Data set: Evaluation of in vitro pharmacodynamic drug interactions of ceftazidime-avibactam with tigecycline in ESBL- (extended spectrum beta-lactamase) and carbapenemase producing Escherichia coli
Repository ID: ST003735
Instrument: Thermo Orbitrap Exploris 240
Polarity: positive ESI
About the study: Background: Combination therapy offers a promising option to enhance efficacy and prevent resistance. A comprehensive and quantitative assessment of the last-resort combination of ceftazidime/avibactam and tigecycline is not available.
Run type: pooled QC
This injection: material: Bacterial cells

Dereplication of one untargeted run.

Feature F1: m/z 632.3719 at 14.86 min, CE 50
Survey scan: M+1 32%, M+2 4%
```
69.9104 <199>
70.0650 <999> C4H8N+
74.0600 <366> C3H8NO+
84.0807 <405> C5H10N+
86.0966 <214> C5H12N+
112.0873 <241> C5H10N3+
115.0866 <231> C5H11N2O+
133.8338 <175>
241.1304 <447> C12H19NO4+•
258.1570 <290>
486.2650 <749>
504.2773 <253> C20H38N7O8+
619.8007 <172>
632.3721 <652> C26H50N9O9+ (precursor)
```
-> C26H50N9O9+; most likely C26H49N9O9 as [M+H]+. No structure assigned. Likely class: Carboxylic acids and derivatives.

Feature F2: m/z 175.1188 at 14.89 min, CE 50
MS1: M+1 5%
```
60.0556 <313>
70.0650 <999> C4H8N+
72.0810 <114> C4H10N+
81.9137 <63>
84.0808 <107>
112.0763 <84>
116.0709 <196> C5H10NO2+ (*CCCC(N)C(=O)O)
130.0980 <84> C5H12N3O+ (loss of CH3NO)
175.1190 <80> C6H15N4O2+ (precursor)
```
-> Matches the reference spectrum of Arginine. Formula C6H14N4O2, ion [M+H]+, structure N=C(N)NCCCC(N)C(=O)O. (Organic acids and derivatives > Carboxylic acids and derivatives)

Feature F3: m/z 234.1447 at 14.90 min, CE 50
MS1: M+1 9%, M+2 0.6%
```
84.0807 <999> C5H10N+
129.1020 <53> C6H13N2O+
```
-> C9H20N3O4+; most likely C9H19N3O4 as [M+H]+. No structure assigned. Likely class: Carboxylic acids and derivatives.
Chance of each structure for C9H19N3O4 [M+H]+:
  Seryl-lysine, NCCCCC(NC(=O)C(N)CO)C(=O)O: 0.33
  Lysyl-serine, NCCCCC(N)C(=O)NC(CO)C(=O)O: 0.05
  other: 0.62

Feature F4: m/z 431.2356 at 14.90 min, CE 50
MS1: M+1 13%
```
70.0650 <999> C4H8N+
84.0447 <272> C4H6NO+
95.0609 <197> C5H7N2+
112.0870 <325> C5H10N3+
115.0868 <477> C5H11N2O+
130.0498 <268> C5H8NO3+
176.2263 <183>
204.0974 <257> C7H14N3O4+
211.1194 <391> C9H15N4O2+
242.7379 <173>
303.1744 <261>
307.0681 <155>
415.1091 <184>
431.2380 <580> C16H31N8O6+ (precursor)
```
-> C16H31N8O6+; most likely C16H30N8O6 as [M+H]+. No structure assigned. Likely class: Polypeptides.

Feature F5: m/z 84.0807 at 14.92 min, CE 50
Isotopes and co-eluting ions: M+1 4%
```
42.0337 <16> C2H4N+ (loss of C3H6)
55.0542 <16> C4H7+ (loss of CH3N)
56.0494 <209> C3H6N+ (loss of C2H4)
63.9154 <10>
67.0541 <12> C5H7+ (loss of NH3)
84.0807 <999> C5H10N+ (precursor)
```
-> Composition C5H10N+; not identified further. May be an in-source fragment.

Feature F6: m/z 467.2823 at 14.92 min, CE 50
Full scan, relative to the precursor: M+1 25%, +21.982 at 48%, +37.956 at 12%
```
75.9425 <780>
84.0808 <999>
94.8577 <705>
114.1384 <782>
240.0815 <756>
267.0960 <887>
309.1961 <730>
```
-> No annotation.

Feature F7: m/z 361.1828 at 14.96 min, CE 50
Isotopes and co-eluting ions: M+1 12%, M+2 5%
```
60.0556 <142>
70.0650 <999> C4H8N+
71.0494 <55> C4H7O+
84.0445 <32>
112.0869 <172> C5H10N3+
115.0866 <40> C5H11N2O+
152.0817 <32> C7H10N3O+
154.0972 <33> C7H12N3O+
169.1087 <90> C7H13N4O+
180.0757 <30> C8H10N3O2+
215.1142 <57> C8H15N4O3+
232.1407 <100> C8H18N5O3+
344.1576 <81>
361.1834 <195> C13H25N6O6+ (precursor)
```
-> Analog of Arg-gly-asp (N=C(N)NCCCC(N)C(=O)NCC(=O)NC(CC(=O)O)C(=O)O); mass difference +14.0157, +CH2. Formula C13H24N6O6, [M+H]+. Probably one more CH2 (methylated form or homolog); the site is not known. Treat the relationship as a lead only.

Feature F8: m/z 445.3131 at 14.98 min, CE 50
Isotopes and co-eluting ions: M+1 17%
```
84.0807 <999> C5H10N+
86.0965 <126> C5H12N+
129.1022 <796> C6H13N2O+
130.0862 <123> C6H12NO2+
147.1130 <105> C6H15N2O2+
186.1250 <103>
260.1973 <87> C12H26N3O3+
281.1967 <95> C14H25N4O2+
```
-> C20H41N6O5+; most likely C20H40N6O5 as [M+H]+. No structure assigned. Likely class: Polypeptides.
Chance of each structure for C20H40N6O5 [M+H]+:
  CC(C)CC(NC(=O)CNC(=O)C(N)CCCCN)C(=O)NC(CCCCN)C(=O)O (in silico): 0.06
  CC(C)CC(NC(=O)C(CCCCN)NC(=O)CN)C(=O)NC(CCCCN)C(=O)O (in silico): 0.05
  other: 0.89

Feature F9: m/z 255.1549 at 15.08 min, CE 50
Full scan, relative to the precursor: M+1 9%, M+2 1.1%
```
56.0494 <240> C3H6N+
57.0334 <170> C3H5O+
86.0600 <83> C4H8NO+
104.0706 <399> C4H10NO2+
116.0706 <173> C5H10NO2+
122.0812 <637> C4H12NO3+
134.0812 <999> C5H12NO3+
```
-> C9H23N2O6+; most likely C9H22N2O6 as [M+H]+. No structure assigned.
Chance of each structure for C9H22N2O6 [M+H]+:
  OCC(CO)(CO)NCNC(CO)(CO)CO (in silico): 0.21
  other: 0.79

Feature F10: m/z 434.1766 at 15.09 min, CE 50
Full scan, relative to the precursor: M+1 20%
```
58.0651 <221> C3H8N+
70.0651 <208> C4H8N+
82.0652 <80> C5H8N+
84.0807 <999> C5H10N+
110.0966 <242> C7H12N+
127.1227 <124> C7H15N2+
162.0911 <92> C10H12NO+
184.9004 <63>
285.1449 <101> C13H21N2O5+
418.9724 <70>
```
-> Level 4: C17H27N3O10 | [M+H]+.

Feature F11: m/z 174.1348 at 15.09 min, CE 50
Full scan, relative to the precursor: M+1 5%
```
60.0556 <196>
70.0650 <999> C4H8N+
98.0599 <180>
112.0870 <137> C5H10N3+ (loss of CH6N2O)
114.1028 <56> C5H12N3+ (loss of CH4N2O)
115.0864 <158> C5H11N2O+ (loss of CH5N3)
140.0819 <39>
157.1086 <111> C6H13N4O+ (loss of NH3)
174.1351 <139> C6H16N5O+ (precursor)
```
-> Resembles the [M+H]+ spectrum of Arginine (N=C(N)NCCCC(N)C(=O)O, m/z 175.1190); the precursor differs by +HN -O. Ion C6H16N5O+, neutral C6H15N5O. Reads as O replaced by NH (such as acid to amide). Treat the relationship as a lead only.

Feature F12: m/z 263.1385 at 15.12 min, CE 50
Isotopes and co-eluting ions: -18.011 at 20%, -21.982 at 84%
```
56.0493 <65> C3H6N+
70.0651 <999> C4H8N+
84.0804 <153> C5H10N+
171.1693 <71>
```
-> C14H19N2O3+; most likely C14H18N2O3 as [M+H]+. No structure assigned.
Chance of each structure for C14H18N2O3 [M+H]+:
  Prolylyphenylalanine, O=C(O)C(Cc1ccccc1)NC(=O)C1CCCN1: 0.16
  other: 0.84

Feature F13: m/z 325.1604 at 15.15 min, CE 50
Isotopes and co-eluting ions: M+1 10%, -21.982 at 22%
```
55.0508 <123>
55.0540 <236> C4H7+
61.0285 <208> C2H5O2+
82.0650 <956> C5H8N+
84.0807 <147> C5H10N+
85.0287 <143> C4H5O2+
100.0757 <309> C5H10NO+
128.0705 <999> C6H10NO2+
145.0972 <252> C6H13N2O2+
163.1083 <441> C6H15N2O3+
315.7942 <141>
```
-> C12H25N2O8+; most likely C12H24N2O8 as [M+H]+. No structure assigned.
Chance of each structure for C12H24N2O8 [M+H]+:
  5-(beta-galactosyloxy)-lysine, NCC(CCC(N)C(=O)O)OC1OC(CO)C(O)C(O)C1O: 0.45
  other: 0.55

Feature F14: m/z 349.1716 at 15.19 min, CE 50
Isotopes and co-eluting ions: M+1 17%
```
50.9535 <176>
56.0496 <179> C3H6N+
82.0652 <727> C5H8N+
84.0442 <952> C4H6NO+
84.0808 <360> C5H10N+
100.0757 <422> C5H10NO+
102.0549 <509> C4H8NO2+
121.0128 <196> C3H5O5+
128.0705 <999> C6H10NO2+
141.0658 <341> C6H9N2O2+
145.0973 <509> C6H13N2O2+
159.0767 <494> C6H11N2O3+
163.1080 <280> C6H15N2O3+
```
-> C13H25N4O7+; most likely C13H24N4O7 as [M+H]+. No structure assigned.

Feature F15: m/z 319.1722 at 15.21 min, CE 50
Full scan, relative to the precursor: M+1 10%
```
60.0445 <128> C2H6NO+
70.0651 <999> C4H8N+
149.9364 <96>
199.1188 <93> C8H15N4O2+
319.1700 <187> C11H23N6O5+ (precursor)
```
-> C11H23N6O5+; most likely C11H22N6O5 as [M+H]+. No structure assigned. Likely class: Polypeptides.
Chance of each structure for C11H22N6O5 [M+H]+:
  Arg-Ser-Gly, NC(N)=NCCCC(N)C(=O)NC(CO)C(=O)NCC(=O)O: 0.41
  Ser-Arg-Gly, NC(N)=NCCCC(NC(=O)C(N)CO)C(=O)NCC(=O)O: 0.07
  other: 0.52

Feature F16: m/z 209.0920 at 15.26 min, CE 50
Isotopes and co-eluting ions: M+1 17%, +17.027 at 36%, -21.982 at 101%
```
67.9683 <210>
70.0650 <999> C4H8N+
73.0217 <169>
84.0443 <539> C4H6NO+
84.0809 <303> C5H10N+
181.0959 <245>
```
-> Composition C10H13N2O3+; not identified further. Likely class: Carboxylic acids and derivatives.
Chance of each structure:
  1,7-diazatricyclo[7.3.0.03,7]dodecane-2,6,8-trione, O=C1C2CCC(=O)N2C(=O)C2CCCN12 as [M+H]+: 0.21
  Cyclo(Pro-Glu), O=C(O)CCC1NC(=O)C2CCCN2C1=O as [M+H-H2O]+: 0.10
  PyroGlu-Pro, O=C1CCC(C(=O)N2CCCC2C(=O)O)N1 as [M+H-H2O]+: 0.06
  other: 0.63

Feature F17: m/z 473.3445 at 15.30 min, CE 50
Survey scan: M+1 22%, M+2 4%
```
72.0807 <239> C4H10N+
84.0807 <999> C5H10N+
101.1075 <55> C5H13N2+
129.1023 <409> C6H13N2O+
130.0859 <89> C6H12NO2+
138.1280 <37>
147.1131 <127> C6H15N2O2+
183.1496 <76> C10H19N2O+
228.1702 <32>
246.1806 <102> C11H24N3O3+
327.2402 <31>
473.3498 <32> C22H45N6O5+ (precursor)
```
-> C22H45N6O5+; most likely C22H44N6O5 as [M+H]+. No structure assigned. Likely class: Polypeptides.
Chance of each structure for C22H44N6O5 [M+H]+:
  CC(C)C(NC(=O)C(N)CCCCN)C(=O)NC(C(=O)NC(CCCCN)C(=O)O)C(C)C (in silico): 0.21
  other: 0.79

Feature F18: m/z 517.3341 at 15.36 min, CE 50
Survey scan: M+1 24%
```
70.0650 <43> C4H8N+
84.0445 <42> C4H6NO+
84.0807 <999> C5H10N+
86.0964 <119> C5H12N+
101.1075 <39>
129.1022 <335> C6H13N2O+
130.0858 <86> C6H12NO2+
147.1126 <55> C6H15N2O2+
152.1435 <40> C10H18N+
197.1651 <59> C11H21N2O+
258.1444 <128> C11H20N3O4+
276.1554 <75> C11H22N3O5+
389.2396 <41> C17H33N4O6+
517.3315 <49> C23H45N6O7+ (precursor)
```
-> C23H45N6O7+; most likely C23H44N6O7 as [M+H]+. No structure assigned. Likely class: Polypeptides.

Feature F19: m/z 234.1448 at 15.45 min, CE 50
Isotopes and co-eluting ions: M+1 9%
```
84.0807 <999> C5H10N+
129.1021 <54> C6H13N2O+
```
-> C9H20N3O4+; most likely C9H19N3O4 as [M+H]+. No structure assigned. Likely class: Carboxylic acids and derivatives.
Chance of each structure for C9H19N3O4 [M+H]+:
  Seryl-lysine, NCCCCC(NC(=O)C(N)CO)C(=O)O: 0.33
  Lysyl-serine, NCCCCC(N)C(=O)NC(CO)C(=O)O: 0.05
  other: 0.62

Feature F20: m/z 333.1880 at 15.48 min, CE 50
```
56.0643 <141>
56.9861 <165>
58.0650 <644> C3H8N+
59.0688 <158>
70.0651 <900> C4H8N+
84.0807 <731> C5H10N+
91.0542 <999> C7H7+
92.0576 <374>
144.1577 <184>
240.2685 <160>
241.2725 <205>
```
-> C12H25N6O5+; most likely C12H24N6O5 as [M+H]+. No structure assigned.
Chance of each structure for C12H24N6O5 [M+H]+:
  Arg-Thr-Gly, CC(O)C(NC(=O)C(N)CCCN=C(N)N)C(=O)NCC(=O)O: 0.33
  other: 0.67

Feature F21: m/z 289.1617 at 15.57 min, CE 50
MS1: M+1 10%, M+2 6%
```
60.0555 <159>
70.0650 <999> C4H8N+
227.0950 <94>
266.2956 <90>
```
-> C10H21N6O4+; most likely C10H20N6O4 as [M+H]+. No structure assigned. Likely class: Carboxylic acids and derivatives.

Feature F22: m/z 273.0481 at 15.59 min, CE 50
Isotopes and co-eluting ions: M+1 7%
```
60.0443 <999> C2H6NO+
70.0287 <352> C3H4NO+
70.0653 <84> C4H8N+
84.0809 <54> C5H10N+
87.9790 <48>
88.0392 <47> C3H6NO2+
116.0341 <628> C4H6NO3+
175.0704 <246> C6H11N2O4+ (loss of H3PO4)
```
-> C6H14N2O8P+; most likely C6H13N2O8P as [M+H]+. No structure assigned. Likely class: Carboxylic acids and derivatives.
Chance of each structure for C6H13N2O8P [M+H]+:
  NC(CO)C(=O)NC(COP(=O)(O)O)C(=O)O (in silico): 0.13
  NC(COP(=O)(O)O)C(=O)NC(CO)C(=O)O (in silico): 0.07
  other: 0.80

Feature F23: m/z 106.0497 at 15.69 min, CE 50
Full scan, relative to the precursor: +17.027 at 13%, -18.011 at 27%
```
49.9909 <78>
60.0443 <999> C2H6NO+ (loss of CH2O2)
66.0595 <84>
72.0697 <74>
88.0393 <86> C3H6NO2+ (loss of H2O)
```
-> C3H8NO3+; most likely C3H7NO3 as [M+H]+. No structure assigned. Likely class: Carboxylic acids and derivatives.
Chance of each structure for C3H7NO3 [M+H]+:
  SERINE, NC(CO)C(=O)O: 0.38
  other: 0.62

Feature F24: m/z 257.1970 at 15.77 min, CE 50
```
70.0650 <123> C4H8N+
84.0807 <999> C5H10N+
98.0601 <64> C5H8NO+
98.0966 <384> C6H12N+
110.9475 <64>
129.1023 <194> C6H13N2O+
139.0860 <81> C7H11N2O+
223.1452 <75>
```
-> Composition C12H25N4O2+; not identified further. Likely class: Carboxylic acids and derivatives.

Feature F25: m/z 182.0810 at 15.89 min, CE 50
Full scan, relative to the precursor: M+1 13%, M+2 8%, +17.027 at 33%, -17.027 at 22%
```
54.0685 <371>
82.9004 <424>
86.0710 <357>
91.0547 <477> C7H7+ (loss of C2H5NO3)
123.0444 <609> C7H7O2+ (loss of C2H5NO)
136.0755 <999> C8H10NO+ (loss of CH2O2)
```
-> C9H12NO3+; most likely C9H11NO3 as [M+H]+. No structure assigned.
Chance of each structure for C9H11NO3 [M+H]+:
  3-Hydroxyphenylalanine, NC(Cc1cccc(O)c1)C(=O)O: 0.34
  Tyrosine, NC(Cc1ccc(O)cc1)C(=O)O: 0.04
  other: 0.62

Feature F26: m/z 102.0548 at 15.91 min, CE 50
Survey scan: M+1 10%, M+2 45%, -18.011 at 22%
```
56.0494 <999> C3H6N+ (loss of CH2O2)
57.0175 <54>
67.9570 <56>
70.0030 <59>
79.1106 <51>
84.0444 <127> C4H6NO+ (loss of H2O)
102.0548 <139> C4H8NO2+ (precursor)
```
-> Composition C4H8NO2+; not identified further. May be an in-source fragment.

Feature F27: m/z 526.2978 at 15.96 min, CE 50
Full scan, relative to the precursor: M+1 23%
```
83.0601 <64> C4H7N2+
84.0807 <562> C5H10N+
86.0963 <84> C5H12N+
93.0448 <46> C5H5N2+
95.0603 <63> C5H7N2+
110.0712 <999> C5H8N3+
129.1022 <89> C6H13N2O+
178.1341 <140> C10H16N3+
223.1553 <175> C11H19N4O+
231.1241 <501> C12H15N4O+
251.1489 <113> C11H23O6+
266.1602 <88>
379.2445 <38>
398.2024 <112> C17H28N5O6+
```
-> C23H40N7O7+; most likely C23H39N7O7 as [M+H]+. No structure assigned. Likely class: Polypeptides.
Chance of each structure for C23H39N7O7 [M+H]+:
  CCC(C)C(NC(=O)C(Cc1cnc[nH]1)NC(=O)C(N)CCCCN)C(=O)NC(CCC(=O)O)C(=O)O (in silico): 0.09
  CC(C)CC(NC(=O)C(Cc1cnc[nH]1)NC(=O)C(N)CCCCN)C(=O)NC(CCC(=O)O)C(=O)O (in silico): 0.08
  other: 0.83

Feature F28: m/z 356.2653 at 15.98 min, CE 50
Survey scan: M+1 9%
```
72.0806 <75> C4H10N+
84.0806 <999> C5H10N+
129.1021 <974> C6H13N2O+
183.1488 <51> C10H19N2O+
228.1702 <57> C11H22N3O2+
```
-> Composition C17H34N5O3+; not identified further. This ion alone may not settle the call.

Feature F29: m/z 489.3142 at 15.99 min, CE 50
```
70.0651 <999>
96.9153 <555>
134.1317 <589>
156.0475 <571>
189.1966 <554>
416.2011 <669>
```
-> Not annotated.

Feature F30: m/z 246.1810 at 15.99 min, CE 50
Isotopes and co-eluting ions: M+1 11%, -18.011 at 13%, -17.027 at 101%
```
55.0542 <120> C4H7+
72.0807 <826> C4H10N+
84.0807 <999> C5H10N+
129.1021 <207> C6H13N2O+
130.0862 <387> C6H12NO2+
147.1128 <287> C6H15N2O2+ (loss of C5H9NO)
246.1818 <33> C11H24N3O3+ (precursor)
```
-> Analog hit: Lysyl-Isoleucine | CCC(C)C(NC(=O)C(N)CCCCN)C(=O)O | [M+H]+ | delta -14.0157 | -CH2. So [M+H]+ of C11H23N3O3. The link is tentative.

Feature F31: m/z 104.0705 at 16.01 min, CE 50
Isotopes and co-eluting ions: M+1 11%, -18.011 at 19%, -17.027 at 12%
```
56.0494 <999> C3H6N+ (loss of CH4O2)
57.0335 <118> C3H5O+ (loss of CH5NO)
58.0650 <120> C3H8N+ (loss of CH2O2)
58.8953 <57>
61.0105 <523>
75.0190 <58>
95.0474 <56>
104.0703 <132> C4H10NO2+ (precursor)
```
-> Composition C4H10NO2+; not identified further. May be an in-source fragment.

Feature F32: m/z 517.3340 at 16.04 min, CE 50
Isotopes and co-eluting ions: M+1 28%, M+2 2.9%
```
84.0807 <999> C5H10N+
86.0963 <82> C5H12N+
101.1073 <40> C5H13N2+
129.1021 <229> C6H13N2O+
257.1971 <39>
389.2392 <30>
```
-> C23H45N6O7+; most likely C23H44N6O7 as [M+H]+. No structure assigned. Likely class: Polypeptides.

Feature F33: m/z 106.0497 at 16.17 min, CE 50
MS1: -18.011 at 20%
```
42.0338 <89> C2H4N+ (loss of CH2O2 + H2O)
48.0731 <75>
50.9903 <91>
51.0783 <81>
53.9629 <87>
56.9232 <86>
60.0443 <999> C2H6NO+ (loss of CH2O2)
63.0603 <87>
63.9899 <84>
83.9626 <80>
84.0315 <87>
84.9260 <92>
88.0391 <86> C3H6NO2+ (loss of H2O)
90.9681 <80>
```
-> C3H8NO3+; most likely C3H7NO3 as [M+H]+. No structure assigned. Likely class: Carboxylic acids and derivatives.
Chance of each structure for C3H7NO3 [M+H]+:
  SERINE, NC(CO)C(=O)O: 0.34
  other: 0.66
